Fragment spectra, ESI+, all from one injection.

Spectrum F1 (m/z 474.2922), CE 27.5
84.0814 999 C5H10N+
129.1024 537 C6H13N2O+
474.2939 319 C21H40N5O7+ precursor
72.0815 198 C4H10N+
86.0970 171 C5H12N+
242.1862 61 C12H24N3O2+
70.0659 57 C4H8N+
197.1647 55 C11H21N2O+
341.2547 54 C17H33N4O3+
101.1077 52 C5H13N2+
183.1492 40 C10H19N2O+
185.1649 40 C10H21N2O+
56.0503 38
213.1593 32
Result: Ion C21H40N5O7+, likely [M+H]+ of C21H39N5O7; structure open.

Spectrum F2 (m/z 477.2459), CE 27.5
315.1930 999 C18H28NaO3+
477.2460 445 C24H38NaO8+ precursor
316.1964 51
Result: Ion C24H38NaO8+, likely [M+Na]+ of C24H38O8; structure open.

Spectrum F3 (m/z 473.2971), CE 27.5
86.0971 999 C5H12N+
201.1235 311 C9H17N2O3+
229.1184 238 C10H17N2O4+
245.1861 173 C12H25N2O3+
69.0707 98 C5H9+
156.1021 67 C8H14NO2+
88.0399 47 C3H6NO2+
70.0660 38
141.1024 36
Result: Composition C22H41N4O7+; not identified further.

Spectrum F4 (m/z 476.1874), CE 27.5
138.0550 999 C7H8NO2+
148.0605 391 C5H10NO4+
144.0656 239 C6H10NO3+
84.0451 226
301.1392 217 C13H21N2O6+
96.0449 212
168.0655 194 C8H10NO3+
126.0552 177 C6H8NO2+
186.0761 152 C8H12NO4+
102.0553 110 C4H8NO2+
116.0709 104 C5H10NO2+
329.1339 92
130.0501 90 C5H8NO3+
98.0606 89 C5H8NO+
109.0286 53
69.0343 46
291.1192 46
97.0290 42
69.0731 39
70.0660 39
81.0340 38
Result: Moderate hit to (anNAM)-Ae, CC(=O)NC1C2OCC(O2)C(O)C1OC(C)C(=O)NC(C)C(=O)NC(CCC(=O)O)C(=O)O; C19H29N3O11 as [M+H]+. The formula is firmer than the structure.

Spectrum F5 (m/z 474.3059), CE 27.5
277.2162 999 C18H29O2+
93.0704 980 C7H9+
95.0861 754 C7H11+
81.0706 747 C6H9+
79.0550 746 C6H7+
121.1017 735 C9H13+
107.0859 665 C8H11+
67.0551 566 C5H7+
135.1169 540 C10H15+
91.0548 461 C7H7+
109.1017 326 C8H13+
133.1014 325 C10H13+
149.1326 324 C11H17+
105.0703 323 C8H9+
85.0291 306 C4H5O2+
55.0551 250 C4H7+
145.1014 247 C11H13+
159.1171 236 C12H15+
119.0860 230 C9H11+
69.0706 180 C5H9+
131.0857 172 C10H11+
147.1167 153 C11H15+
95.0499 142 C6H7O+
187.1484 139 C14H19+
259.2059 139 C18H27O+
123.0802 136 C8H11O+
57.0343 130 C3H5O+
185.1330 118 C14H17+
Result: Ion C24H44NO8+, likely [M+NH4]+ of C24H40O8; structure open.

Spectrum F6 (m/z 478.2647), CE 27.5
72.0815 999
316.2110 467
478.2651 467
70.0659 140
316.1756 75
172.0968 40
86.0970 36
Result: No annotation.

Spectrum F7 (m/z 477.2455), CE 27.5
477.2458 999 C24H38NaO8+ precursor
315.1929 976 C18H28NaO3+
316.1960 75
185.0425 33
Result: Ion C24H38NaO8+, likely [M+Na]+ of C24H38O8; structure open.

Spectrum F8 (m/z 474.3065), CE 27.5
277.2164 999 C18H29O2+
93.0705 861 C7H9+
79.0550 826 C6H7+
67.0551 747 C5H7+
81.0707 745 C6H9+
107.0861 719 C8H11+
121.1012 518 C9H13+
135.1171 499 C10H15+
91.0547 450 C7H7+
95.0860 426 C7H11+
69.0707 399 C5H9+
109.1015 389 C8H13+
69.9271 385
85.0291 318 C4H5O2+
105.0705 302 C8H9+
119.0857 277 C9H11+
147.1171 249 C11H15+
55.0550 232 C4H7+
149.1327 215 C11H17+
97.0651 210 C6H9O+
133.1010 198 C10H13+
83.0864 180 C6H11+
159.1161 177
97.0288 172 C5H5O2+
53.0394 167 C4H5+
259.2065 153 C18H27O+
173.1172 145 C9H17O3+
70.0657 143
Result: Ion C24H44NO8+, likely [M+NH4]+ of C24H40O8; structure open.

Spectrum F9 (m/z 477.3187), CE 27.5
477.3186 999 C26H46NaO6+ precursor
445.2922 202 C25H42NaO5+ loss of CH4O
446.3003 22 C25H43NaO5+•
164.9307 15
67.0551 13 C5H7+
95.0858 11 C7H11+
447.3100 11 C25H44NaO5+ loss of CH2O
55.0552 10 C4H7+
81.0707 10 C6H9+
62.9825 8
93.0707 7
198.9744 7
Result: Ion C26H46NaO6+, likely [M+Na]+ of C26H46O6; structure open.
Structure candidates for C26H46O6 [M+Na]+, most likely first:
  COC(=O)CC1C=CC(CCCCCCCCCCCCCCCCC(C)=O)(OC)OO1 (in silico) (0.10)
  COC(=O)CC1OC(C(C)CC=CC(C)CC2(C)OC2C(C)C(OC)C(C)O)CCC1C (0.06)
  none of these (0.84)

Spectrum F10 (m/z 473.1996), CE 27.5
473.1993 999 C20H34NaO11+ precursor
311.1465 214 C14H24NaO6+
203.0528 44 C6H12NaO6+
249.1460 36 C13H22NaO3+
86.0970 16
293.1366 16 C14H22NaO5+
411.1978 15
312.1505 10
72.0815 9
251.1257 7
Result: Ion C20H34NaO11+, likely [M+Na]+ of C20H34O11; structure open.
Structure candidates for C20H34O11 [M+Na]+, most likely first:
  CC(CC=CCC(C)C(CC(=O)O)OC1OC(CO)C(O)C(O)C1O)C(O)CC(=O)O (0.10)
  none of these (0.90)

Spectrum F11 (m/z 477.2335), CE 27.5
107.0860 999 C8H11+
109.0288 903 C6H5O2+
127.0392 882 C6H7O3+
85.0291 747 C4H5O2+
131.0857 743 C10H11+
83.0498 543 C5H7O+
99.0446 340 C5H7O2+
91.0549 329 C7H7+
207.1382 326 C13H19O2+
189.1275 291 C13H17O+
81.0342 290 C5H5O+
153.1274 273 C10H17O+
70.0660 254
69.0342 246 C4H5O+
93.0704 243 C7H9+
97.0290 229 C5H5O2+
105.0704 227 C8H9+
147.1170 218 C11H15+
86.0971 216
103.0393 212 C4H7O3+
95.0860 192 C7H11+
149.0964 185 C10H13O+
155.1431 169 C10H19O+
57.0708 166 C4H9+
72.0815 166
81.0706 165 C6H9+
121.1016 156 C9H13+
109.0650 151 C7H9O+
Result: Level 4: C22H36O11 | [M+H]+.

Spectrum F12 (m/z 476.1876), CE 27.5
138.0550 999 C7H8NO2+
148.0604 410 C5H10NO4+
144.0656 245 C6H10NO3+
301.1394 219 C13H21N2O6+
84.0450 208
96.0449 205
126.0552 197 C6H8NO2+
168.0656 174 C8H10NO3+
186.0762 143 C8H12NO4+
329.1340 102 C14H21N2O7+
102.0555 95 C4H8NO2+
116.0708 93 C5H10NO2+
130.0500 93 C5H8NO3+
98.0605 87 C5H8NO+
109.0287 57
291.1186 55
81.0342 45
69.0343 43
70.0660 42
69.0734 39
97.0290 37
139.0583 35
Result: Tentative: (anNAM)-Ae (C19H29N3O11, [M+H]+), C(=O)(O)CCC(NC(=O)C(C)NC(=O)C(C)OC1C(O)C2COC(O2)C1NC(C)=O)C(=O)O, or a close isomer.

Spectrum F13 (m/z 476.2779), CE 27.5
335.2583 999 C21H35O3+
67.0551 308 C5H7+
81.0706 277 C6H9+
95.0862 190 C7H11+
93.0705 189 C7H9+
79.0550 163 C6H7+
69.0707 88 C5H9+
109.1015 87 C8H13+
57.0345 85 C3H5O+
336.2617 82
55.0552 81 C4H7+
91.0550 79 C7H7+
107.0862 77 C8H11+
121.1015 53 C9H13+
105.0705 36
119.0860 34
Result: Level 3: LPE 18:3 | C23H42NO7P | [M+H]+.

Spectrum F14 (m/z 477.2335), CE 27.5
107.0860 999 C8H11+
109.0288 903 C6H5O2+
127.0392 882 C6H7O3+
85.0291 747 C4H5O2+
131.0857 743 C10H11+
83.0498 543 C5H7O+
99.0446 340 C5H7O2+
91.0549 329 C7H7+
207.1382 326 C13H19O2+
189.1275 291 C13H17O+
81.0342 290 C5H5O+
153.1274 273 C10H17O+
70.0660 254
69.0342 246 C4H5O+
93.0704 243 C7H9+
97.0290 229 C5H5O2+
105.0704 227 C8H9+
147.1170 218 C11H15+
86.0971 216
103.0393 212 C4H7O3+
95.0860 192 C7H11+
149.0964 185 C10H13O+
155.1431 169 C10H19O+
57.0708 166 C4H9+
72.0815 166
81.0706 165 C6H9+
121.1016 156 C9H13+
109.0650 151 C7H9O+
Result: Formula C22H36O11 ([M+H]+), rings plus double bonds: 5. No structure assigned.

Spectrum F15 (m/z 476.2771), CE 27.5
335.2579 999 C21H35O3+
62.0609 431 C2H8NO+
67.0550 338 C5H7+
81.0705 285 C6H9+
304.2633 266 C20H34NO+
95.0860 238 C7H11+
93.0703 217 C7H9+
79.0549 200 C6H7+
107.0859 133 C8H11+
98.9844 107 H4O4P+
91.0547 104 C7H7+
69.0707 83 C5H9+
119.0856 79 C9H11+
105.0704 73 C8H9+
109.1015 68 C8H13+
336.2610 67
55.0551 66 C4H7+
121.1015 66 C9H13+
133.1013 63 C10H13+
261.2209 62
135.1171 54 C10H15+
131.0857 46 C10H11+
149.1326 45 C11H17+
57.0344 41 C3H5O+
173.0215 41 C3H10O6P+
98.0604 40 C5H8NO+
83.0862 39
216.0629 39
Result: Lipid: LPE 18:3 (C23H42NO7P, [M+H]+).

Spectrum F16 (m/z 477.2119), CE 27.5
127.0391 999 C6H7O3+
107.0859 959 C8H11+
109.0287 943 C6H5O2+
85.0291 839 C4H5O2+
131.0856 724 C10H11+
83.0498 551 C5H7O+
153.1273 475 C10H17O+
189.1276 394 C13H17O+
99.0445 343 C5H7O2+
91.0548 339 C7H7+
81.0341 327 C5H5O+
103.0394 313 C4H7O3+
97.0288 293 C5H5O2+
207.1378 291 C13H19O2+
93.0704 287 C7H9+
70.0659 257
105.0703 252 C8H9+
95.0862 249 C7H11+
114.0917 231
72.0815 220
86.0971 220
145.0495 207 C6H9O4+
69.0343 190 C4H5O+
149.0961 181 C10H13O+
79.0551 175 C6H7+
109.0652 173 C7H9O+
147.1171 167 C11H15+
81.0706 165 C6H9+
Result: Formula only (level 4): C25H32O9, [M+H]+.

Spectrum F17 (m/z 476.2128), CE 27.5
85.0291 999 C4H5O2+
97.0290 714 C5H5O2+
69.0343 690 C4H5O+
127.0391 682 C6H7O3+
115.0393 671 C5H7O3+
133.0497 644 C5H9O4+
103.0395 589 C4H7O3+
107.0496 490 C7H7O+
145.0496 475 C6H9O4+
87.0447 427 C4H7O2+
163.0602 337 C6H11O5+
165.0914 301 C10H13O2+
86.0970 297
99.0446 293 C5H7O2+
70.0659 267
72.0816 244
57.0344 225 C3H5O+
109.0288 171 C6H5O2+
81.0341 162 C5H5O+
137.0599 122 C8H9O2+
73.0292 116 C3H5O2+
135.0803 113 C9H11O+
105.0703 101 C8H9+
301.1796 101 C19H25O3+
150.0764 100 C5H12NO4+
120.0812 89
124.0524 88
148.0608 81
Result: Composition C21H34NO11+; not identified further.

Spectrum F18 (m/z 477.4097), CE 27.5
95.0861 999 C7H11+
81.0706 895 C6H9+
93.0705 682 C7H9+
119.0858 641 C9H11+
107.0860 603 C8H11+
477.4077 548 C34H53O+ precursor
109.1016 507 C8H13+
121.1014 507 C9H13+
105.0704 471 C8H9+
149.1325 369 C11H17+
67.0551 363 C5H7+
159.1170 345 C12H15+
147.1168 325 C11H15+
161.1329 312 C12H17+
69.0707 289 C5H9+
135.1170 284 C10H15+
91.0548 283 C7H7+
123.1168 273 C9H15+
145.1011 272 C11H13+
173.1329 246 C13H17+
133.1012 244 C10H13+
79.0549 227 C6H7+
175.1485 225 C13H19+
163.1481 215 C12H19+
57.0708 207 C4H9+
55.0551 183 C4H7+
217.1945 177
445.3676 174
Result: The ion is best explained as C34H53O+.

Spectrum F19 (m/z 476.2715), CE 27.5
86.0971 999 C5H12N+
72.0816 259 C4H10N+
284.1605 176 C13H22N3O4+
74.0608 108 C3H8NO+
302.1709 106 C13H24N3O5+
70.0659 89 C4H8N+
84.0814 85 C5H10N+
189.0871 81 C7H13N2O4+
314.2328 75 C17H32NO4+
116.0709 66 C5H10NO2+
161.0923 62 C6H13N2O3+
163.0389 62 C9H7O3+
171.0766 61 C7H11N2O3+
69.0707 60 C5H9+
213.1600 51 C11H21N2O2+
175.1076 44 C7H15N2O3+
129.1023 39
185.1648 39
173.1285 38
84.0450 37
56.0504 34
127.0503 34
Result: Ion C20H38N5O8+, likely [M+H]+ of C20H37N5O8; structure open.

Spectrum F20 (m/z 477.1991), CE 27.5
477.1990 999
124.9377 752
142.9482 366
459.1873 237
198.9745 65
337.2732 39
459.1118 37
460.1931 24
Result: Unknown.

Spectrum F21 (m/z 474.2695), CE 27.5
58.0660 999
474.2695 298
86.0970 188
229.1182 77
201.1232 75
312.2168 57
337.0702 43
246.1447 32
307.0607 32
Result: No annotation.

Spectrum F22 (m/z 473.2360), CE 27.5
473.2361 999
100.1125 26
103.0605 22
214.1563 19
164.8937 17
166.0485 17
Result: Unassigned.
